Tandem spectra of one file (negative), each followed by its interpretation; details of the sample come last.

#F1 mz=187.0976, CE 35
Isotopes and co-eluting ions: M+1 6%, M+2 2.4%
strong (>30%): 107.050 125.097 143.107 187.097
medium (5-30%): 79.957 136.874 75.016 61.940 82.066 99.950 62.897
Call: Likely formula C9H16O4 ([M-H]-, ion C9H15O4-). Confidence 0.91. tR 9.0 min.
Assigned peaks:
  107.050 C7H7O- (C2H8O3 lost)
  125.097 C8H13O- (CH2O3 lost)
  143.107 C8H15O2- (CO2 lost)
  187.097 C9H15O4- (precursor)
Ranked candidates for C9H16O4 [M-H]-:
  3,4-dimethylheptanedioic acid, CC(CCC(=O)O)C(C)CC(=O)O, p=9%
  Azelaic acid, O=C(O)CCCCCCCC(=O)O, p=5%
  not listed, p=86%

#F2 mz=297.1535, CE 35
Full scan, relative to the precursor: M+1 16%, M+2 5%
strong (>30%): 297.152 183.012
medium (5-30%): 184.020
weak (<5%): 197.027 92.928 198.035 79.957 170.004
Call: Composition C16H25O3S-; not identified further. Class: Benzene and substituted derivatives. Confidence 1.00. tR 9.0 min.
Assigned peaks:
  183.012 C8H7O3S-
  184.020 C8H8O3S-•
  197.027 C9H9O3S-
  297.152 C16H25O3S- (precursor)

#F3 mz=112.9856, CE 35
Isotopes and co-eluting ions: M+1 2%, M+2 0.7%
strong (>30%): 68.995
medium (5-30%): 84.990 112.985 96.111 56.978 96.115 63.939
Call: Likely formula C2HF3O2 ([M-H]-, ion C2F3O2-). Confidence 0.99. tR 8.9 min.
Assigned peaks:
  68.995 CF3- (CO2 lost)
  84.990 CF3O- (CO lost)
  112.985 C2F3O2- (precursor)
Ranked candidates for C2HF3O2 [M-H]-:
  Trifluoroacetic acid, O=C(O)C(F)(F)F, p=46%
  2,2-difluoro-2-hydroxyacetyl fluoride, O=C(F)C(O)(F)F, p=29%
  difluoromethyl carbonofluoridate, O=C(F)OC(F)F, p=3%
  not listed, p=22%

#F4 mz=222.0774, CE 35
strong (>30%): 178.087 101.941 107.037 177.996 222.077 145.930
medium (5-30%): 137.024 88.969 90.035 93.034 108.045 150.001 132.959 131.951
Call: Likely formula C11H13NO4 ([M-H]-, ion C11H12NO4-). Class: Benzene and substituted derivatives. Confidence 0.99. tR 9.0 min.
Assigned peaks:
  90.035 C6H4N-
  93.034 C6H5O-
  107.037 C6H5NO-•
  108.045 C6H6NO-
  137.024 C7H5O3- (C4H7NO lost)
  178.087 C10H12NO2- (CO2 lost)
  222.077 C11H12NO4- (precursor)

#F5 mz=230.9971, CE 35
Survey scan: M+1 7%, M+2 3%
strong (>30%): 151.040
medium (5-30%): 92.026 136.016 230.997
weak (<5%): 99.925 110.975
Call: Likely formula C8H8O6S ([M-H]-, ion C8H7O6S-). Confidence 1.00. tR 9.0 min.
Assigned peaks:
  92.026 C6H4O-•
  136.016 C7H4O3-•
  151.040 C8H7O3- (SO3 lost)
  230.997 C8H7O6S- (precursor)
Ranked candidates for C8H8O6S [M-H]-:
  methyl-4-hydroxybenzoate O-sulfate, COC(=O)c1ccc(OS(=O)(=O)O)cc1, p=49%
  Vanillin-4-sulfate, COc1cc(C=O)ccc1OS(=O)(=O)O, p=4%
  COC(=O)c1cccc(OS(=O)(=O)O)c1 (in silico), p=3%
  not listed, p=44%

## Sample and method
Species: Homo sapiens
MS platform: Thermo Fusion Tribrid Orbitrap
Study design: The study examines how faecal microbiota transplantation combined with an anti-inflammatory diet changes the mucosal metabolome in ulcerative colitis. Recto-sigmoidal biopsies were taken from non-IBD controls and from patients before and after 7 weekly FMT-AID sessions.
Material: colon biopsy
Clinical group: ulcerative colitis
Treatment: after FMT-AID
Sample: factor: Post-FMT; chromatography: Reversed phase; ACQUITY UPLC CSH C18 (100 x 1 mm, 1.7 um)
Title: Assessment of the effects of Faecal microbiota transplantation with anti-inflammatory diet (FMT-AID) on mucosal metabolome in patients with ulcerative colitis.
